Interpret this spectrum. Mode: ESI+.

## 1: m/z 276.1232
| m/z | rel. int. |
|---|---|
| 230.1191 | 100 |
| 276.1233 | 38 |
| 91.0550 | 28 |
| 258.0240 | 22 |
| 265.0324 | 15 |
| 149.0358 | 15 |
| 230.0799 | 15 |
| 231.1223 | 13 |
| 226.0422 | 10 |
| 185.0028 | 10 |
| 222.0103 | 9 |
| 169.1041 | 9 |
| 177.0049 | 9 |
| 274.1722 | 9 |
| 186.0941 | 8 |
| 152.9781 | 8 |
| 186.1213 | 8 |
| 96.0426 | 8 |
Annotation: Ion formula C15H18NO4+; adduct and structure open. Estimated probability 0.94. Observed at 305 s.
Assigned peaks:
m/z 276.1233 C15H18NO4+ precursor
m/z 230.1191 C14H16NO2+ (loss of CH2O2)
m/z 91.0550 C7H7+

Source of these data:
Species: Mus musculus
Mass spectrometer: Bruker impact HD (Q-TOF)
Preparation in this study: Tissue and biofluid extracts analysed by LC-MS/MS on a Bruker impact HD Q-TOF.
Time: embryonic day 17.5
Treatment: saline (vehicle control)
Material: colon
Dataset: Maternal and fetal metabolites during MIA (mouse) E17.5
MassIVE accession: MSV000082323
